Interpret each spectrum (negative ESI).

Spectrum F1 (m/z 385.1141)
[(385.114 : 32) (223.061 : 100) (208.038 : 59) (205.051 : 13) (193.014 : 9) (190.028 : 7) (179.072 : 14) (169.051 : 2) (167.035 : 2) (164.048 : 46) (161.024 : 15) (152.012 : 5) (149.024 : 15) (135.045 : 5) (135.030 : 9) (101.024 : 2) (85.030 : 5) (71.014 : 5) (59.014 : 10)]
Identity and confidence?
Ion C17H21O10-, likely [M-H]- of C17H22O10; structure open. Energy setting: 27.5.
Candidates for C17H22O10 [M-H]-, with the chance of each: Sinapic acid O-glucoside, COc1cc(C=CC(=O)O)cc(OC)c1OC1OC(CO)C(O)C(O)C1O: 0.49; Sinapoylhexoside, COc1cc(C=CC(=O)OC2OC(CO)C(O)C(O)C2O)cc(OC)c1O: 0.16; not listed: 0.35

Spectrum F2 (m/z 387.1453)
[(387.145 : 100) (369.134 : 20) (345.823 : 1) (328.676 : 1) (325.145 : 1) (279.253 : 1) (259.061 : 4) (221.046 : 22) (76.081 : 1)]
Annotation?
Ion C21H23O7-, likely [M-H]- of C21H24O7; structure open. Energy setting: 27.5.

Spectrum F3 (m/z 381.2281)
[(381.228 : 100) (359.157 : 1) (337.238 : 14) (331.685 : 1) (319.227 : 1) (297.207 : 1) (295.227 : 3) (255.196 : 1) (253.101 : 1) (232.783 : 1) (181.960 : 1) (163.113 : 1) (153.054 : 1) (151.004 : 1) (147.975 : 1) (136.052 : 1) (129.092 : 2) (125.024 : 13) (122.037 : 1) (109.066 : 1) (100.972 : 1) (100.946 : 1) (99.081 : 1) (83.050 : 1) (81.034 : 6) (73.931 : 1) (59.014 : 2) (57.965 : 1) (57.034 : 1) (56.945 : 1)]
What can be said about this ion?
Ion C21H33O6-, likely [M-H]- of C21H34O6; structure open. Energy setting: 27.5.
Candidates for C21H34O6 [M-H]-, with the chance of each: O=C(CCCCCCCC(O)CCCCCCO)Cc1cc(O)cc(=O)o1 (in silico): 0.08; CCCCCC(O)C(O)CCCCCCCC(=O)c1c(O)cc(O)cc1O (in silico): 0.06; not listed: 0.86

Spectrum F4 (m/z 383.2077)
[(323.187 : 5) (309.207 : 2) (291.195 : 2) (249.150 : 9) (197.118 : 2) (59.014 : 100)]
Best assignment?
Level 4: C20H32O7 | [M-H]-. Energy setting: 27.5.

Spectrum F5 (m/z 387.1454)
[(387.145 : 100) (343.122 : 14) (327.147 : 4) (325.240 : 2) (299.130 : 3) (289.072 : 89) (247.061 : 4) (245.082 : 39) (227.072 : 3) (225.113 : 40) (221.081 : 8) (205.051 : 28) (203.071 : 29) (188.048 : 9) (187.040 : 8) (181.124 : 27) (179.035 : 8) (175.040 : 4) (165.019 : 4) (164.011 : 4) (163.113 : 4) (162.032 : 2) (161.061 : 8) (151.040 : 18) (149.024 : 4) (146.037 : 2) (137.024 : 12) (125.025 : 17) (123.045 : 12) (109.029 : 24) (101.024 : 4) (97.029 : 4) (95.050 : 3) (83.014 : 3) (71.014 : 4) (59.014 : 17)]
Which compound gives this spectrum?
Ion C21H23O7-, likely [M-H]- of C21H24O7; structure open. Energy setting: 27.5.

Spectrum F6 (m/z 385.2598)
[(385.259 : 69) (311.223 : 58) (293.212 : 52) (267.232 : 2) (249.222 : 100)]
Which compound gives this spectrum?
Composition C21H37O6-; not identified further. Energy setting: 27.5.

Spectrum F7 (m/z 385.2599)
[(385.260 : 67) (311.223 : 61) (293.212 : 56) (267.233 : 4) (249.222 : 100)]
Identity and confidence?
Composition C21H37O6-; not identified further. Energy setting: 27.5.

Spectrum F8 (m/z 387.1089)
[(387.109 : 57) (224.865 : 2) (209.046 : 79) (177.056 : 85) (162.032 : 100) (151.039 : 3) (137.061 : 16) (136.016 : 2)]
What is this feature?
Tentative composition C20H19O8-. Energy setting: 27.5.

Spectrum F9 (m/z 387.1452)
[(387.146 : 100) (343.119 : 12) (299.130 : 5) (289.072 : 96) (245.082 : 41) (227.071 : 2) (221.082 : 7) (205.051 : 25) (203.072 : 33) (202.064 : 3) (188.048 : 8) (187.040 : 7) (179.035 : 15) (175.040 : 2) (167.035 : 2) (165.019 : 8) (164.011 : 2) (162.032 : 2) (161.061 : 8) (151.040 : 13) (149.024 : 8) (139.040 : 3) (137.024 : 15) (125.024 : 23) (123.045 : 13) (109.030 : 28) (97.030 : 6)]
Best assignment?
Ion C21H23O7-, likely [M-H]- of C21H24O7; structure open. Energy setting: 27.5.

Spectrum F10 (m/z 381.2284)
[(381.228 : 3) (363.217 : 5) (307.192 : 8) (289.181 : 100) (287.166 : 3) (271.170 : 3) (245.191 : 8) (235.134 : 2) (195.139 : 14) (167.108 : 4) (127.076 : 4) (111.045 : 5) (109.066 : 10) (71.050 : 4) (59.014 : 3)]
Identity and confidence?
Ion C21H33O6-, likely [M-H]- of C21H34O6; structure open. Class: Fatty Acyls. Energy setting: 27.5.

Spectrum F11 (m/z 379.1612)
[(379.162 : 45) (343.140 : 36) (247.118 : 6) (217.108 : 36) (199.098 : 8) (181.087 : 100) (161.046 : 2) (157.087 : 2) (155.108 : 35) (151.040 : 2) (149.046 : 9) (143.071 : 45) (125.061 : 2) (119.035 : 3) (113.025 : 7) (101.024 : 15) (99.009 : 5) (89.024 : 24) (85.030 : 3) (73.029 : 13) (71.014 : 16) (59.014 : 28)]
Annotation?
Composition C16H27O10-; not identified further. Energy setting: 27.5.

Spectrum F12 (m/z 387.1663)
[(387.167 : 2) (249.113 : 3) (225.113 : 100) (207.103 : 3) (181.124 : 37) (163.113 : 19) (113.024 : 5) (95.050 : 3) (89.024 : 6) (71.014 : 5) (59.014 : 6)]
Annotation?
Ion C18H27O9-, likely [M-H]- of C18H28O9; structure open. Energy setting: 27.5.

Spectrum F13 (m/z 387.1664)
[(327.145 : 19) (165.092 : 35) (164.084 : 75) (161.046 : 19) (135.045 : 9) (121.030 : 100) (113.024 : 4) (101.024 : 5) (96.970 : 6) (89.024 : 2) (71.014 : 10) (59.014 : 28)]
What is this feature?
Composition C18H27O9-; not identified further. Energy setting: 27.5.

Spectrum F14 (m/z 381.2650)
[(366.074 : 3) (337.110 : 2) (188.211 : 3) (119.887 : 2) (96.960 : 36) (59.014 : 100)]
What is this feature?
Ion C22H37O5-, likely [M-H]- of C22H38O5; structure open. Energy setting: 27.5.

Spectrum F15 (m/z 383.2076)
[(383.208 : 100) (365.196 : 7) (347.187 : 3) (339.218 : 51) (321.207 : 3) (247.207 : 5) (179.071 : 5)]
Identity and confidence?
Ion C20H31O7-, likely [M-H]- of C20H32O7; structure open. Energy setting: 27.5.

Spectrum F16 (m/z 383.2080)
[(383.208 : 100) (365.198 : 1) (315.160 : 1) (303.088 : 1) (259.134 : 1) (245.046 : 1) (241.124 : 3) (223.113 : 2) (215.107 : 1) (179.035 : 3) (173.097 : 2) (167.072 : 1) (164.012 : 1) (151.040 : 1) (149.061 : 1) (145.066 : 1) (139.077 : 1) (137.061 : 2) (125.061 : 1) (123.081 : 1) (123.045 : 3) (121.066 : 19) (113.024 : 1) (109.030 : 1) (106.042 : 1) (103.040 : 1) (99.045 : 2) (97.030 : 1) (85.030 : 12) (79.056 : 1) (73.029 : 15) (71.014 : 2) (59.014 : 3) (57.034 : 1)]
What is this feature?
Tentative composition C20H31O7-. Energy setting: 27.5.

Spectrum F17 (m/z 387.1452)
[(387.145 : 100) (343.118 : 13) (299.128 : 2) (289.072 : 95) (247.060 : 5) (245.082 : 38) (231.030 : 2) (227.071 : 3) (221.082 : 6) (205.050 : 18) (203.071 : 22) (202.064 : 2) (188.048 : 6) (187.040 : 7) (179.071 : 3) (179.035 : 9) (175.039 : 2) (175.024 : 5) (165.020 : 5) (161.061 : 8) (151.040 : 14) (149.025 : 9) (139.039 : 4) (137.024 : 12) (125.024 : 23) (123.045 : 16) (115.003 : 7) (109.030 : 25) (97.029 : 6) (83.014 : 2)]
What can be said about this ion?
Ion C21H23O7-, likely [M-H]- of C21H24O7; structure open. Energy setting: 27.5.

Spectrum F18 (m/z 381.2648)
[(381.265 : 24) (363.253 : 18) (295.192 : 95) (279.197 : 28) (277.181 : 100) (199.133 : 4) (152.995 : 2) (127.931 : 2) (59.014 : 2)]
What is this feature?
Ion C22H37O5-, likely [M-H]- of C22H38O5; structure open. Energy setting: 27.5.

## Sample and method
Species named by the depositors: Taxus wallichiana var. chinensis
Instrument: Q Exactive
Title: Reference metabolome of Taxus wallichiana var. chinensis, several tissues, redundant spectra removed
